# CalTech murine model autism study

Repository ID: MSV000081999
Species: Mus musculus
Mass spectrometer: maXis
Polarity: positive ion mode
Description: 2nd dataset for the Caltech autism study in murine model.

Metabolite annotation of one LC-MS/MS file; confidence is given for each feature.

Spectrum(id=1, precMz=424.3427, precursorCharge="1+", retentionTimeS=274, data={424.342: (100, "precursor"), 422.706: 4, 422.218: 7, 421.757: 4, 396.909: 5, 369.844: 5, 357.231: 4, 325.155: 7, 318.177: 4, 292.167: 5, 263.237: (4, "C18H31O+"), 251.022: 4, 236.204: 4, 184.071: (8, "C9H12O4+•"), 174.090: (4, "C11H12NO+"), 125.099: 5, 123.114: 4, 109.100: (4, "C8H13+"), 89.059: 4, 85.102: (5, "C6H13+"), 85.028: (26, "C4H5O2+"), 79.021: 4})
Level 3: CAR 18:2 | C25H45NO4 | [M+H]+.

Spectrum(id=2, precMz=502.2879, precursorCharge="1+", retentionTimeS=280, data={502.289: (100, "precursor"), 500.336: 8, 500.293: 7, 499.345: 8, 499.299: 9, 493.223: 8, 475.203: 7, 469.268: 7, 460.259: 11, 459.245: (63, "C21H41NaO7P+"), 441.235: (15, "C21H39NaO6P+"), 438.163: 7, 363.287: (12, "C21H40NaO3+"), 361.275: 12, 339.287: 23, 327.165: 7, 266.290: 7, 251.960: 7, 195.002: (14, "C3H9NaO6P+"), 185.079: 8, 184.074: 25, 81.072: 7})
Composition C23H46NNaO7P+; not identified further. Class: Glycerophospholipids. (p = 0.96)

Spectrum(id=3, precMz=279.1586, precursorCharge="1+", retentionTimeS=305, data={279.160: (8, "precursor"), 277.219: 7, 275.160: 11, 275.035: 7, 260.123: 11, 255.010: 6, 228.856: 6, 223.097: (10, "C12H15O4+"), 221.998: 5, 215.992: 6, 205.082: 11, 192.130: 5, 190.043: 7, 181.048: (6, "C9H9O4+"), 176.988: 5, 168.037: 7, 167.031: 23, 165.075: 9, 163.013: 6, 152.998: 6, 149.024: (100, "C8H5O3+"), 148.982: 5})
C16H23O4+; most likely C16H22O4 as [M+H]+. No structure assigned. (p = 0.90).
Ranked candidates for C16H22O4 [M+H]+: 15% Dibutyl phthalate, CCCCOC(=O)c1ccccc1C(=O)OCCCC; 4% Dibutyl terephthalate, CCCCOC(=O)c1ccc(C(=O)OCCCC)cc1; 3% Octyl hydrogen phthalate, CCCCCCCCOC(=O)c1ccccc1C(=O)O; 78% none of these

Spectrum(id=4, precMz=441.3721, precursorCharge="1+", retentionTimeS=336, data={441.372: (100, "precursor"), 424.364: 9, 423.364: (52, "C30H47O+"), 412.138: 5, 261.217: 7, 247.211: 5, 233.187: 6, 229.193: 6, 221.188: (14, "C15H25O+"), 219.175: (8, "C15H23O+"), 217.196: (5, "C16H25+"), 207.173: (6, "C14H23O+"), 205.161: 6, 203.178: (8, "C15H23+"), 189.165: 10, 177.162: 6, 175.143: 6, 159.115: (6, "C12H15+"), 149.129: 9, 133.100: (10, "C10H13+"), 119.084: 6, 95.084: 11})
Composition C30H49O2+; not identified further. (p = 1.00)

Spectrum(id=5, precMz=510.3534, precursorCharge="1+", retentionTimeS=389, data={510.359: (93, "precursor"), 493.351: 23, 492.346: (52, "C25H51NO6P+"), 477.759: 15, 448.881: 10, 407.218: 11, 390.943: 11, 370.338: 47, 369.339: 100, 341.298: 16, 319.215: 20, 256.066: 12, 244.024: 12, 235.985: 10, 203.179: (11, "C15H23+"), 188.958: 11, 173.021: (11, "C3H10O6P+"), 148.075: (12, "C9H10NO+"), 142.026: (13, "C2H9NO4P+"), 132.930: 16, 124.018: 12, 101.069: 12})
lysophosphatidylethanolamine; LPE 20:0; C25H52NO7P; [M+H]+.

Spectrum(id=6, precMz=536.3670, precursorCharge="1+", retentionTimeS=400, data={536.373: (100, "precursor"), 519.178: 7, 518.344: 12, 513.518: 9, 482.236: 9, 475.785: 7, 475.322: 7, 426.738: 7, 396.685: 8, 396.357: 11, 395.349: (62, "C25H47O3+"), 367.335: 10, 361.166: 7, 333.953: 9, 321.088: 7, 270.184: 7, 270.018: 7, 227.258: 10, 203.998: 7, 203.163: (7, "C11H23O3+"), 192.132: 7, 81.071: (7, "C6H9+")})
Level 3: LPE 22:1 | C27H54NO7P | [M+H]+.

Spectrum(id=7, precMz=578.4167, precursorCharge="1+", retentionTimeS=407, data={578.417: (100, "precursor"), 576.503: 2, 576.318: 11, 575.499: 2, 575.395: 3, 560.413: 5, 555.305: 2, 517.313: 2, 509.797: 2, 437.369: 3, 420.266: 2, 415.272: 2, 411.257: 2, 396.352: 5, 395.358: 4, 343.198: 2, 332.085: 2, 277.098: (3, "C15H18O3P+"), 258.108: (3, "C8H21NO6P+"), 184.072: (48, "C5H15NO4P+"), 166.065: (2, "C12H8N+"), 104.106: (11, "C5H14NO+")})
[M+H]+ of LPC 22:1, C30H60NO7P (rule-based lipid annotation).

Spectrum(id=8, precMz=281.2465, precursorCharge="1+", retentionTimeS=428, data={281.249: (39, "precursor"), 264.234: 24, 263.238: (100, "C18H31O+"), 245.224: (37, "C18H29+"), 225.191: 10, 207.177: 8, 183.140: 12, 179.184: 12, 179.144: 28, 175.148: 11, 165.128: (18, "C11H17O+"), 153.125: 11, 151.113: 11, 149.132: (19, "C11H17+"), 147.114: 15, 139.149: 8, 133.098: 11, 111.116: (44, "C8H15+"), 109.103: 15, 97.102: (32, "C7H13+"), 95.086: (11, "C7H11+"), 83.086: (27, "C6H11+")})
Composition C18H33O2+; not identified further. (p = 1.00)

Spectrum(id=9, precMz=307.2625, precursorCharge="1+", retentionTimeS=454, data={307.264: (100, "precursor"), 290.257: 5, 289.249: 9, 271.244: 5, 246.018: 3, 223.168: (8, "C14H23O2+"), 209.155: 4, 205.157: (7, "C14H21O+"), 181.121: (12, "C11H17O2+"), 179.143: (7, "C12H19O+"), 177.128: (4, "C12H17O+"), 173.133: 12, 169.122: (4, "C10H17O2+"), 165.162: 8, 151.147: (12, "C11H19+"), 149.132: (7, "C11H17+"), 137.131: (6, "C10H17+"), 109.101: (18, "C8H13+"), 97.100: (4, "C7H13+"), 96.091: 4, 95.085: (11, "C7H11+"), 81.070: (20, "C6H9+")})
Composition C20H35O2+; not identified further. (p = 1.00)

Spectrum(id=10, precMz=538.3847, precursorCharge="1+", retentionTimeS=462, data={538.385: (97, "precursor"), 536.282: 12, 535.261: 23, 514.080: 16, 494.365: 12, 462.168: 13, 415.689: 11, 413.285: 12, 398.366: 19, 397.367: (100, "C25H49O3+"), 395.482: 13, 391.783: 14, 371.808: 11, 349.220: 12, 337.219: 12, 313.208: 20, 279.246: 11, 234.982: 10, 198.048: 12, 173.018: 11, 158.023: 14, 149.136: 16})
Lipid: LPE 22:0 (C27H56NO7P, [M+H]+).

Spectrum(id=11, precMz=566.4189, precursorCharge="1+", retentionTimeS=537, data={566.417: (100, "precursor"), 563.663: 8, 559.441: 9, 548.397: 10, 516.690: 7, 478.325: (7, "C24H49NO6P+"), 430.530: 9, 426.412: 12, 425.400: (60, "C27H53O3+"), 400.749: 9, 395.406: 7, 394.406: (14, "C26H52NO+"), 340.886: 8, 310.305: 8, 283.268: 7, 282.277: (18, "C18H36NO+"), 247.855: 7, 176.006: 7, 168.111: 9, 155.007: 9, 142.022: 7, 81.069: (7, "C6H9+")})
LPE 24:0, C29H60NO7P, [M+H]+; lysophosphatidylethanolamine by its class-specific fragments.

Spectrum(id=12, precMz=338.3411, precursorCharge="1+", retentionTimeS=563, data={338.341: (100, "precursor"), 322.317: 2, 321.315: (11, "C22H41O+"), 303.304: (3, "C22H39+"), 184.170: (1, "C11H22NO+"), 170.154: (1, "C10H20NO+"), 149.133: (1, "C11H17+"), 142.122: (2, "C8H16NO+"), 135.116: (1, "C10H15+"), 128.106: (2, "C7H14NO+"), 125.095: (1, "C8H13O+"), 121.100: (1, "C9H13+"), 114.091: (2, "C6H12NO+"), 111.117: (2, "C8H15+"), 111.080: (1, "C7H11O+"), 109.100: (1, "C8H13+"), 100.075: (1, "C5H10NO+"), 97.101: (3, "C7H13+"), 95.085: (1, "C7H11+"), 85.101: (1, "C6H13+"), 83.085: (3, "C6H11+"), 81.069: (1, "C6H9+")})
Composition C22H44NO+; not identified further. (p = 1.00)

Spectrum(id=13, precMz=675.6780, precursorCharge="1+", retentionTimeS=563, data={339.345: 28, 338.341: (100, "C22H44NO+"), 322.317: 3, 321.316: (7, "C22H41O+"), 303.305: (6, "C22H39+"), 184.073: 15, 139.110: 4})
Composition C44H87N2O2+; not identified further. Class: Fatty Acyls. (p = 0.99)

Spectrum(id=14, precMz=812.6161, precursorCharge="1+", retentionTimeS=593, data={812.612: (11, "precursor"), 810.604: 14, 809.578: 4, 808.571: 3, 629.547: 4, 628.537: (7, "C37H75NO4P+"), 627.537: 11, 207.997: 5, 185.077: 7, 184.073: (100, "C5H15NO4P+")})
Fragments are those of a phosphatidylcholine. Mass fits PC 38:3, C46H86NO8P, as [M+H]+. Only the total of carbons and double bonds is known.

Spectrum(id=15, precMz=810.5954, precursorCharge="1+", retentionTimeS=619, data={810.599: (13, "precursor"), 808.583: 9, 629.547: 3, 628.540: 9, 627.537: 21, 626.527: 3, 341.306: (5, "C21H41O3+"), 207.997: 5, 185.078: 4, 184.073: (100, "C5H15NO4P+"), 146.982: 4, 125.000: (5, "C2H6O4P+")})
C46H85NO8P+; most likely C46H84NO8P as [M+H]+. No structure assigned. Class: Glycerophospholipids. (p = 0.97)

Spectrum(id=16, precMz=704.5234, precursorCharge="1+", retentionTimeS=630, data={704.521: (21, "precursor"), 702.542: 4, 563.533: 4, 371.103: 5, 355.073: 4, 339.292: 8, 225.040: 4, 223.059: 3, 185.075: 6, 184.073: (100, "C5H15NO4P+")})
[M+H]+ of PC 30:1, C38H74NO8P (rule-based lipid annotation).

Spectrum(id=17, precMz=772.5258, precursorCharge="1+", retentionTimeS=645, data={772.530: (87, "precursor"), 770.673: 5, 770.603: 12, 770.574: 12, 769.550: 6, 632.579: (5, "C44H74NO+"), 632.501: 5, 631.559: 8, 631.504: 22, 593.448: 6, 509.277: 5, 508.288: 5, 389.269: (10, "C24H37O4+"), 388.262: 34, 387.272: 5, 386.275: 15, 385.272: 65, 290.286: 7, 194.999: 8, 184.072: (100, "C5H15NO4P+"), 145.099: 5, 121.100: (6, "C9H13+")})
Composition C45H75NO7P+; not identified further. (p = 0.97)

Spectrum(id=18, precMz=722.5113, precursorCharge="1+", retentionTimeS=661, data={722.512: (100, "precursor"), 720.588: 10, 719.572: 11, 666.485: (10, "C38H69NO6P+"), 582.497: 11, 581.493: (26, "C39H65O3+"), 542.491: (6, "C36H64NO2+"), 482.264: (10, "C25H41NO6P+"), 438.299: (4, "C21H45NO6P+"), 365.263: 9, 364.259: (35, "C18H39NO4P+"), 361.269: 5, 360.262: 16, 359.258: (67, "C23H35O3+"), 328.264: (5, "C22H34NO+"), 279.266: (7, "C19H35O+"), 266.285: (5, "C18H36N+"), 184.073: (34, "C5H15NO4P+"), 129.055: (4, "C6H9O3+"), 119.086: (4, "C9H11+"), 117.069: (3, "C9H9+"), 95.085: (5, "C7H11+")})
Composition C41H73NO7P+; not identified further. (p = 1.00)

Spectrum(id=19, precMz=748.5272, precursorCharge="1+", retentionTimeS=661, data={748.527: (79, "precursor"), 746.591: 29, 746.506: 11, 745.550: 7, 745.490: 20, 702.446: 8, 608.519: 19, 607.507: (30, "C41H67O3+"), 606.558: (34, "C42H72NO+"), 605.551: (41, "C39H73O4+"), 578.514: (10, "C36H68NO4+"), 577.528: 14, 484.284: (13, "C25H43NO6P+"), 388.257: (34, "C20H39NO4P+"), 362.280: 16, 361.274: (57, "C23H37O3+"), 330.280: (12, "C22H36NO+"), 203.178: (7, "C15H23+"), 185.072: 7, 184.072: (100, "C5H15NO4P+"), 161.132: (7, "C12H17+"), 135.117: (8, "C10H15+")})
Composition C43H75NO7P+; not identified further. (p = 0.97)

Spectrum(id=20, precMz=806.5687, precursorCharge="1+", retentionTimeS=665, data={806.570: (20, "precursor"), 804.555: 3, 803.545: 4, 283.997: 4, 185.076: 8, 184.073: (100, "C5H15NO4P+"), 124.999: (5, "C2H6O4P+")})
C46H81NO8P+; most likely C46H80NO8P as [M+H]+. No structure assigned. Class: Glycerophospholipids. (p = 0.91)

Spectrum(id=21, precMz=802.5330, precursorCharge="1+", retentionTimeS=668, data={802.537: (23, "precursor"), 744.478: 4, 743.459: (8, "C41H69NaO8P+"), 620.467: 3, 619.467: 11, 185.077: 4, 184.072: 100, 146.981: (6, "C2H5NaO4P+"), 124.998: 3})
Composition C44H78NNaO8P+; not identified further. Class: Glycerophospholipids. (p = 0.94)

Spectrum(id=22, precMz=566.5513, precursorCharge="1+", retentionTimeS=801, data={564.386: 3, 563.382: 4, 549.542: 18, 548.542: (91, "C36H70NO2+"), 548.466: 4, 548.422: 3, 548.346: 3, 548.322: 3, 530.536: 12, 508.905: 4, 283.281: 4, 282.281: 12, 265.269: 13, 264.269: (100, "C18H34N+"), 262.253: (5, "C18H32N+"), 254.291: 4, 252.270: (8, "C17H34N+"), 236.234: 3, 105.043: 3})
Cer 18:1;O2/18:0, C36H71NO3, [M+H]+; ceramide by its class-specific fragments.

Spectrum(id=23, precMz=768.5538, precursorCharge="1+", retentionTimeS=883, data={768.562: 45, 766.537: 14, 764.640: 5, 631.526: (5, "C40H71O5+"), 629.530: 10, 628.545: (26, "C37H75NO4P+"), 627.534: (100, "C41H71O4+"), 627.437: (4, "C35H64O7P+"), 625.513: 6, 585.653: 5, 342.318: 6, 341.307: (17, "C24H39N+•"), 331.290: 5, 226.950: 9, 203.181: 9, 194.996: 6, 184.074: (41, "C5H15NO4P+"), 176.124: 5, 161.132: (8, "C12H17+"), 146.979: 7, 131.086: (5, "C10H11+"), 117.074: 4})
Composition C43H79NO8P+; not identified further. (p = 0.99)
